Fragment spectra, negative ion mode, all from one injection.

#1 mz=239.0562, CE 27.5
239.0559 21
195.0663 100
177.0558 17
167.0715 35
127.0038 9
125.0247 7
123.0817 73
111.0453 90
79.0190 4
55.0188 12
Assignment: The ion is C11H11O6-. Estimated probability 1.00.
Peaks: m/z 239.0559 precursor; m/z 195.0663 C10H11O4- loss of CO2; m/z 177.0558 C10H9O3- loss of CH2O3; m/z 167.0715 C9H11O3- loss of C2O3; m/z 127.0038 C5H3O4-; m/z 125.0247 C6H5O3-; m/z 123.0817 C8H11O-; m/z 111.0453 C6H7O2-; m/z 79.0190 C5H3O-; m/z 55.0188 C3H3O-

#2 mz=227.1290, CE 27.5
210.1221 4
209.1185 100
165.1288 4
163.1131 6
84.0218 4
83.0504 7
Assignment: The ion is C12H19O4-. Estimated probability 1.00.
Peaks: m/z 209.1185 C12H17O3- loss of H2O; m/z 163.1131 C11H15O- loss of CH2O2 + H2O; m/z 83.0504 C5H7O-

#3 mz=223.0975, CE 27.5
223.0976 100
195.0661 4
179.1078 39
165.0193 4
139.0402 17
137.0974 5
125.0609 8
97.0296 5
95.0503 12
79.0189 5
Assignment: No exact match. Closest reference: phlorisovalerophenone, CC(C)CC(=O)c1c(O)cc(O)cc1O ([M-H]- 209.0819), shifted by +14.0157 (+CH2). Ion C12H15O4-, neutral C12H16O4. Most simply one more CH2 (methylated form or homolog), position undetermined. The formula is firmer than the structure.
Peaks: m/z 223.0976 precursor; m/z 179.1078 C11H15O2- loss of CO2; m/z 165.0193 C8H5O4- loss of C4H10; m/z 139.0402 C7H7O3- loss of C5H8O; m/z 137.0974 C9H13O- loss of C3H2O3; m/z 125.0609 C7H9O2- loss of C5H6O2; m/z 97.0296 C5H5O2-; m/z 95.0503 C6H7O-; m/z 79.0189 C5H3O-

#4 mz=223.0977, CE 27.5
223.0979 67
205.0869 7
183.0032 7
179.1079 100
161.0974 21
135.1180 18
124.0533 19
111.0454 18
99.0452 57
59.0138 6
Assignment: The ion is C12H15O4-. Estimated probability 1.00.
Peaks: m/z 223.0979 precursor; m/z 205.0869 C12H13O3- loss of H2O; m/z 179.1079 C11H15O2- loss of CO2; m/z 161.0974 C11H13O- loss of CH2O3; m/z 135.1180 C10H15- loss of C2O4; m/z 124.0533 C7H8O2-•; m/z 111.0454 C6H7O2-; m/z 99.0452 C5H7O2-; m/z 59.0138 C2H3O2-

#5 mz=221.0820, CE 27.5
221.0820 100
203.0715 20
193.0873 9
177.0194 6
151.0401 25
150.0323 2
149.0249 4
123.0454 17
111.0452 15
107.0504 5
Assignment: The ion is C12H13O4-. Estimated probability 1.00.
Peaks: m/z 221.0820 precursor; m/z 203.0715 C12H11O3- loss of H2O; m/z 193.0873 C11H13O3- loss of CO; m/z 177.0194 C9H5O4- loss of C3H8; m/z 151.0401 C8H7O3- loss of C4H6O; m/z 149.0249 C8H5O3- loss of C4H8O; m/z 123.0454 C7H7O2- loss of C5H6O2; m/z 111.0452 C6H7O2-; m/z 107.0504 C7H7O-

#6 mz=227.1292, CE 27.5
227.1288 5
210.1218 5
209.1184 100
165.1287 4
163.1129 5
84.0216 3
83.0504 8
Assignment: The ion is C12H19O4-. Estimated probability 1.00.
Peaks: m/z 227.1288 precursor; m/z 209.1184 C12H17O3- loss of H2O; m/z 165.1287 C11H17O- loss of CH2O3; m/z 163.1129 C11H15O- loss of CH2O2 + H2O; m/z 83.0504 C5H7O-

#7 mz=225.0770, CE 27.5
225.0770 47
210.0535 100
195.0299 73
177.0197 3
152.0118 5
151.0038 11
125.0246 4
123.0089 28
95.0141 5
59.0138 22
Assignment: The ion is C11H13O5-. Estimated probability 1.00.
Peaks: m/z 225.0770 precursor; m/z 210.0535 C10H10O5-•; m/z 195.0299 C9H7O5- loss of C2H6; m/z 95.0141 C5H3O2-; m/z 59.0138 C2H3O2-

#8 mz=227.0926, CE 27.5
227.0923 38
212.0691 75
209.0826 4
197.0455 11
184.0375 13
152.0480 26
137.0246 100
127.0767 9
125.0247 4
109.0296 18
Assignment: The ion is C11H15O5-. Likely class: Phenols. Estimated probability 1.00.
Peaks: m/z 227.0923 precursor; m/z 212.0691 C10H12O5-•; m/z 209.0826 C11H13O4- loss of H2O; m/z 197.0455 C9H9O5- loss of C2H6; m/z 184.0375 C8H8O5-•; m/z 152.0480 C8H8O3-•; m/z 137.0246 C7H5O3- loss of C4H10O2; m/z 127.0767 C7H11O2-; m/z 109.0296 C6H5O2-

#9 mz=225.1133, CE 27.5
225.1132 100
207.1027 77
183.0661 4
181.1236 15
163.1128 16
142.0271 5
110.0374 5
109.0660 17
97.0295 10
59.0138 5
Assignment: The ion is C12H17O4-. Estimated probability 1.00.
Peaks: m/z 225.1132 precursor; m/z 207.1027 C12H15O3- loss of H2O; m/z 183.0661 C9H11O4- loss of C3H6; m/z 181.1236 C11H17O2- loss of CO2; m/z 163.1128 C11H15O- loss of CH2O3; m/z 109.0660 C7H9O-; m/z 97.0295 C5H5O2-; m/z 59.0138 C2H3O2-

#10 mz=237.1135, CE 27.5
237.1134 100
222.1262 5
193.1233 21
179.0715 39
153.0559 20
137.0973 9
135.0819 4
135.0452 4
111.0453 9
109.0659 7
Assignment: The ion is C13H17O4-. Estimated probability 1.00.
Peaks: m/z 237.1134 precursor; m/z 193.1233 C12H17O2- loss of CO2; m/z 179.0715 C10H11O3- loss of C3H6O; m/z 153.0559 C8H9O3- loss of C5H8O; m/z 137.0973 C9H13O-; m/z 135.0819 C9H11O-; m/z 135.0452 C8H7O2-; m/z 111.0453 C6H7O2-; m/z 109.0659 C7H9O-

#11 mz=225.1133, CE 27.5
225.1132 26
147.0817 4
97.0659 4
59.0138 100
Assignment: The ion is C12H17O4-. Estimated probability 1.00.
Peaks: m/z 225.1132 precursor; m/z 147.0817 C10H11O- loss of C2H6O3; m/z 59.0138 C2H3O2-

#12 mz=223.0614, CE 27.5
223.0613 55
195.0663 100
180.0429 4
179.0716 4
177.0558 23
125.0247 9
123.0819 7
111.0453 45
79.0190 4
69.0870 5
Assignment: The ion is C11H11O5-. Estimated probability 1.00.
Peaks: m/z 223.0613 precursor; m/z 195.0663 C10H11O4- loss of CO; m/z 179.0716 C10H11O3- loss of CO2; m/z 177.0558 C10H9O3- loss of CH2O2; m/z 125.0247 C6H5O3- loss of C5H6O2; m/z 123.0819 C8H11O- loss of C3O4; m/z 111.0453 C6H7O2-; m/z 79.0190 C5H3O-

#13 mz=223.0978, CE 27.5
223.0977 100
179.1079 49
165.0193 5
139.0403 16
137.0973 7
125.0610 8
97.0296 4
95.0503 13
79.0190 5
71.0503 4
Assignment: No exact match. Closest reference: phlorisovalerophenone, CC(C)CC(=O)c1c(O)cc(O)cc1O ([M-H]- 209.0819), shifted by +14.0157 (+CH2). Formula C12H16O4, [M-H]-. Likely change: one more CH2 (methylated form or homolog).
Peaks: m/z 223.0977 precursor; m/z 179.1079 C11H15O2- loss of CO2; m/z 165.0193 C8H5O4- loss of C4H10; m/z 139.0403 C7H7O3- loss of C5H8O; m/z 137.0973 C9H13O- loss of C3H2O3; m/z 125.0610 C7H9O2- loss of C5H6O2; m/z 97.0296 C5H5O2-; m/z 95.0503 C6H7O-; m/z 79.0190 C5H3O-; m/z 71.0503 C4H7O-

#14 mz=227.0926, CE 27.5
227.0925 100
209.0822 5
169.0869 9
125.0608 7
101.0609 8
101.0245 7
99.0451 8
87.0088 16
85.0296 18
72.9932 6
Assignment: The ion is C11H15O5-. Estimated probability 1.00.
Peaks: m/z 227.0925 precursor; m/z 209.0822 C11H13O4- loss of H2O; m/z 169.0869 C9H13O3- loss of C2H2O2; m/z 125.0608 C7H9O2-; m/z 101.0609 C5H9O2-; m/z 101.0245 C4H5O3-; m/z 99.0451 C5H7O2-; m/z 87.0088 C3H3O3-; m/z 85.0296 C4H5O2-; m/z 72.9932 C2HO3-

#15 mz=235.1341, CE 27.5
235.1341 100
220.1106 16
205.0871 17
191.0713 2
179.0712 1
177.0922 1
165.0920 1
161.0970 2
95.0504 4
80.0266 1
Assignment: The ion is C14H19O3-. Estimated probability 1.00.
Peaks: m/z 235.1341 precursor; m/z 220.1106 C13H16O3-•; m/z 205.0871 C12H13O3- loss of C2H6; m/z 191.0713 C11H11O3- loss of C3H8; m/z 179.0712 C10H11O3- loss of C4H8; m/z 177.0922 C11H13O2- loss of C3H6O; m/z 165.0920 C10H13O2- loss of C4H6O; m/z 161.0970 C11H13O- loss of C3H6O2; m/z 95.0504 C6H7O-

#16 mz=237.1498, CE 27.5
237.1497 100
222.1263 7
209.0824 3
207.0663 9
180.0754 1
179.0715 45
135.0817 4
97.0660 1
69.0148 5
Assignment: The ion is C14H21O3-. Estimated probability 0.97.
Peaks: m/z 237.1497 precursor; m/z 222.1263 C13H18O3-•; m/z 179.0715 C10H11O3- loss of C4H10; m/z 135.0817 C9H11O-

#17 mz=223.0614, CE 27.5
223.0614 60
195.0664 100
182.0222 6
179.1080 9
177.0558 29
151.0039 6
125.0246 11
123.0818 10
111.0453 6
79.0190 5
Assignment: The ion is C11H11O5-. Estimated probability 1.00.
Peaks: m/z 223.0614 precursor; m/z 195.0664 C10H11O4- loss of CO; m/z 177.0558 C10H9O3- loss of CH2O2; m/z 125.0246 C6H5O3- loss of C5H6O2; m/z 123.0818 C8H11O- loss of C3O4; m/z 111.0453 C6H7O2-; m/z 79.0190 C5H3O-

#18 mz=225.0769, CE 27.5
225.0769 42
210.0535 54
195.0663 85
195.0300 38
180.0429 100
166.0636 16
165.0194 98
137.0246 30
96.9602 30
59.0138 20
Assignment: The ion is C11H13O5-. Likely class: Organooxygen compounds. Estimated probability 1.00.
Peaks: m/z 225.0769 precursor; m/z 210.0535 C10H10O5-•; m/z 195.0663 C10H11O4- loss of CH2O; m/z 195.0300 C9H7O5- loss of C2H6; m/z 180.0429 C9H8O4-•; m/z 166.0636 C9H10O3-•; m/z 165.0194 C8H5O4- loss of C3H8O; m/z 137.0246 C7H5O3- loss of C4H8O2; m/z 59.0138 C2H3O2-

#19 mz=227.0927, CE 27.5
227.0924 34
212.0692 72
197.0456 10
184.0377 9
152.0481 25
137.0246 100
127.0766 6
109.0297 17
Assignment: The ion is C11H15O5-. Likely class: Phenols. Estimated probability 1.00.
Peaks: m/z 227.0924 precursor; m/z 212.0692 C10H12O5-•; m/z 197.0456 C9H9O5- loss of C2H6; m/z 152.0481 C8H8O3-•; m/z 137.0246 C7H5O3- loss of C4H10O2; m/z 127.0766 C7H11O2-; m/z 109.0297 C6H5O2-

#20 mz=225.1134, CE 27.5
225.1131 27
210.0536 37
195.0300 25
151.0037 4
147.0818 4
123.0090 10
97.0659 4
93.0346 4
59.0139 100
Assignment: The ion is C12H17O4-. Likely class: Fatty Acyls. Estimated probability 0.99.
Peaks: m/z 225.1131 precursor; m/z 59.0139 C2H3O2-

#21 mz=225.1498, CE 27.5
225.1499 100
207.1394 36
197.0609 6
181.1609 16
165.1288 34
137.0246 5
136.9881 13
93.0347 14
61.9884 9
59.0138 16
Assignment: The ion is C13H21O3-. Estimated probability 0.99.
Peaks: m/z 225.1499 precursor; m/z 207.1394 C13H19O2- loss of H2O; m/z 181.1609 C12H21O- loss of CO2; m/z 165.1288 C11H17O- loss of C2H4O2; m/z 93.0347 C6H5O-; m/z 59.0138 C2H3O2-

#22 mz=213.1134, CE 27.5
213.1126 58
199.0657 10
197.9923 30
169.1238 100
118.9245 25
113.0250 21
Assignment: The ion is C11H17O4-. Estimated probability 0.99.
Peaks: m/z 213.1126 precursor; m/z 169.1238 C10H17O2- loss of CO2; m/z 113.0250 C5H5O3-

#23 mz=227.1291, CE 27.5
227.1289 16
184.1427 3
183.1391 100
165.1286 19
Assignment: The ion is C12H19O4-. Likely class: Fatty Acyls. Estimated probability 1.00.
Peaks: m/z 227.1289 precursor; m/z 183.1391 C11H19O2- loss of CO2; m/z 165.1286 C11H17O- loss of CH2O3

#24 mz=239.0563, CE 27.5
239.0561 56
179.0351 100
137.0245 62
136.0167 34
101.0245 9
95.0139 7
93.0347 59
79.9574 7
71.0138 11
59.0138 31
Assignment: The ion is C11H11O6-. Estimated probability 1.00.
Peaks: m/z 239.0561 precursor; m/z 179.0351 C9H7O4- loss of C2H4O2; m/z 137.0245 C7H5O3-; m/z 136.0167 C7H4O3-•; m/z 101.0245 C4H5O3-; m/z 95.0139 C5H3O2-; m/z 93.0347 C6H5O-; m/z 71.0138 C3H3O2-; m/z 59.0138 C2H3O2-

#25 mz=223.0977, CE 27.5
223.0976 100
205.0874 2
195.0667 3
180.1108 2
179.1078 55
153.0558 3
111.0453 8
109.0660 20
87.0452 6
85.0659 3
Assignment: The ion is C12H15O4-. Estimated probability 1.00.
Peaks: m/z 223.0976 precursor; m/z 195.0667 C10H11O4- loss of C2H4; m/z 179.1078 C11H15O2- loss of CO2; m/z 153.0558 C8H9O3- loss of C4H6O; m/z 111.0453 C6H7O2-; m/z 109.0660 C7H9O-; m/z 87.0452 C4H7O2-; m/z 85.0659 C5H9O-

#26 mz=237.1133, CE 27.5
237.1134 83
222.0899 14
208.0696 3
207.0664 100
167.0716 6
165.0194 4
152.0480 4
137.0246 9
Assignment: The ion is C13H17O4-. Estimated probability 1.00.
Peaks: m/z 237.1134 precursor; m/z 222.0899 C12H14O4-•; m/z 207.0664 C11H11O4- loss of C2H6; m/z 167.0716 C9H11O3- loss of C4H6O; m/z 165.0194 C8H5O4- loss of C5H12; m/z 137.0246 C7H5O3-

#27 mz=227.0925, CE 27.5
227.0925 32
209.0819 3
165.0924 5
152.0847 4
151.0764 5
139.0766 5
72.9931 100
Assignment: The ion is C11H15O5-. Estimated probability 1.00.
Peaks: m/z 227.0925 precursor; m/z 165.0924 C10H13O2- loss of CH2O3; m/z 151.0764 C9H11O2- loss of C2H4O3; m/z 139.0766 C8H11O2- loss of C3H4O3; m/z 72.9931 C2HO3-

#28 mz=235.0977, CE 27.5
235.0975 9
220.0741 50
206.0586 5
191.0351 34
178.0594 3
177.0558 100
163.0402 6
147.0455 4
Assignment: The ion is C13H15O4-. Estimated probability 1.00.
Peaks: m/z 235.0975 precursor; m/z 220.0741 C12H12O4-•; m/z 191.0351 C10H7O4- loss of C3H8; m/z 177.0558 C10H9O3- loss of C3H6O; m/z 163.0402 C9H7O3- loss of C4H8O

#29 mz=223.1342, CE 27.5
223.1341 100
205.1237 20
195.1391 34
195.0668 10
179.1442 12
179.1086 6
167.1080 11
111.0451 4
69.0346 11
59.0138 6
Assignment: The ion is C13H19O3-. Likely class: Fatty Acyls. Estimated probability 1.00.
Peaks: m/z 223.1341 precursor; m/z 205.1237 C13H17O2- loss of H2O; m/z 195.1391 C12H19O2- loss of CO; m/z 179.1442 C12H19O- loss of CO2; m/z 179.1086 C11H15O2- loss of C2H4O; m/z 167.1080 C10H15O2- loss of C3H4O; m/z 111.0451 C6H7O2-; m/z 69.0346 C4H5O-; m/z 59.0138 C2H3O2-

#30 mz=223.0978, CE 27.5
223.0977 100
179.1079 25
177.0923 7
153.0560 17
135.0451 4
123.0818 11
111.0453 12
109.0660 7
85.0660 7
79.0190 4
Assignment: The ion is C12H15O4-. Estimated probability 1.00.
Peaks: m/z 223.0977 precursor; m/z 179.1079 C11H15O2- loss of CO2; m/z 177.0923 C11H13O2- loss of CH2O2; m/z 153.0560 C8H9O3- loss of C4H6O; m/z 135.0451 C8H7O2- loss of C4H8O2; m/z 123.0818 C8H11O-; m/z 111.0453 C6H7O2-; m/z 109.0660 C7H9O-; m/z 85.0660 C5H9O-; m/z 79.0190 C5H3O-

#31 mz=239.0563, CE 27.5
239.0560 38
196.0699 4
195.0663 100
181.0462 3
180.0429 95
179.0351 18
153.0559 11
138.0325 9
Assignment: The ion is C11H11O6-. Estimated probability 1.00.
Peaks: m/z 239.0560 precursor; m/z 195.0663 C10H11O4- loss of CO2; m/z 180.0429 C9H8O4-•; m/z 179.0351 C9H7O4- loss of C2H4O2; m/z 153.0559 C8H9O3- loss of C3H2O3

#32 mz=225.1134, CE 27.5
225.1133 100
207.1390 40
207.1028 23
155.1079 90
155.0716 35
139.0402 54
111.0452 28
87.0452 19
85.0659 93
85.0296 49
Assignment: The ion is C12H17O4-. Estimated probability 1.00.
Peaks: m/z 225.1133 precursor; m/z 207.1028 C12H15O3- loss of H2O; m/z 155.1079 C9H15O2- loss of C3H2O2; m/z 155.0716 C8H11O3- loss of C4H6O; m/z 139.0402 C7H7O3- loss of C5H10O; m/z 111.0452 C6H7O2-; m/z 87.0452 C4H7O2-; m/z 85.0659 C5H9O-; m/z 85.0296 C4H5O2-

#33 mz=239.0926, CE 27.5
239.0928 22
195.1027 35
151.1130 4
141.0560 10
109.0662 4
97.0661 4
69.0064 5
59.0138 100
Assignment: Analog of 12-hydroxyjasmonic acid (O=C(O)CC1CCC(=O)C1CC=CCCO); mass difference +13.9793, +O -H2. Likely C12H16O5, observed as [M-H]-. Treat the relationship as a lead only.
Peaks: m/z 239.0928 precursor; m/z 195.1027 C11H15O3- loss of CO2; m/z 151.1130 C10H15O- loss of C2O4; m/z 97.0661 C6H9O-; m/z 59.0138 C2H3O2-

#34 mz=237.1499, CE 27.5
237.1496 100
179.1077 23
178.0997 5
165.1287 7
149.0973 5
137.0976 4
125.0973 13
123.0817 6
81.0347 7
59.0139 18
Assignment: The ion is C14H21O3-. Estimated probability 1.00.
Peaks: m/z 237.1496 precursor; m/z 179.1077 C11H15O2- loss of C3H6O; m/z 178.0997 C11H14O2-•; m/z 165.1287 C11H17O- loss of C3H4O2; m/z 149.0973 C10H13O- loss of C4H8O2; m/z 137.0976 C9H13O-; m/z 125.0973 C8H13O-; m/z 123.0817 C8H11O-; m/z 81.0347 C5H5O-; m/z 59.0139 C2H3O2-

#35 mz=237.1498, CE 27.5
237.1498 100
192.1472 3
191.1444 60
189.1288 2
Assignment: The ion is C14H21O3-. Estimated probability 1.00.
Peaks: m/z 237.1498 precursor; m/z 191.1444 C13H19O- loss of CH2O2

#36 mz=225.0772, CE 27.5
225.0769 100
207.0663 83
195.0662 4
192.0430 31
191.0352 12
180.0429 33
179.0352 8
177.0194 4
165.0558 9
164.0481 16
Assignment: The ion is C11H13O5-. Likely class: Organooxygen compounds. Estimated probability 1.00.
Peaks: m/z 225.0769 precursor; m/z 207.0663 C11H11O4- loss of H2O; m/z 195.0662 C10H11O4- loss of CH2O; m/z 192.0430 C10H8O4-•; m/z 191.0352 C10H7O4- loss of CH6O; m/z 180.0429 C9H8O4-•; m/z 179.0352 C9H7O4- loss of C2H6O; m/z 177.0194 C9H5O4- loss of C2H8O; m/z 165.0558 C9H9O3- loss of C2H4O2; m/z 164.0481 C9H8O3-•

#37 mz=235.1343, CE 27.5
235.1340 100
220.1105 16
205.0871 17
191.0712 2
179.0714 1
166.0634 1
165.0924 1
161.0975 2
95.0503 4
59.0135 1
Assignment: The ion is C14H19O3-. Estimated probability 1.00.
Peaks: m/z 235.1340 precursor; m/z 220.1105 C13H16O3-•; m/z 205.0871 C12H13O3- loss of C2H6; m/z 191.0712 C11H11O3- loss of C3H8; m/z 179.0714 C10H11O3- loss of C4H8; m/z 165.0924 C10H13O2- loss of C4H6O; m/z 161.0975 C11H13O- loss of C3H6O2; m/z 95.0503 C6H7O-; m/z 59.0135 C2H3O2-

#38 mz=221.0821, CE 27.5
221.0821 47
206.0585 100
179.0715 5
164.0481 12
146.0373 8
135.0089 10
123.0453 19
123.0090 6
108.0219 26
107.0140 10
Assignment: The ion is C12H13O4-. Likely class: Organooxygen compounds. Estimated probability 1.00.
Peaks: m/z 221.0821 precursor; m/z 206.0585 C11H10O4-•; m/z 179.0715 C10H11O3- loss of C2H2O; m/z 164.0481 C9H8O3-•; m/z 123.0453 C7H7O2- loss of C5H6O2; m/z 108.0219 C6H4O2-•

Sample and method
Study organism: Callistemon rigidus
MS platform: Q Exactive
Project: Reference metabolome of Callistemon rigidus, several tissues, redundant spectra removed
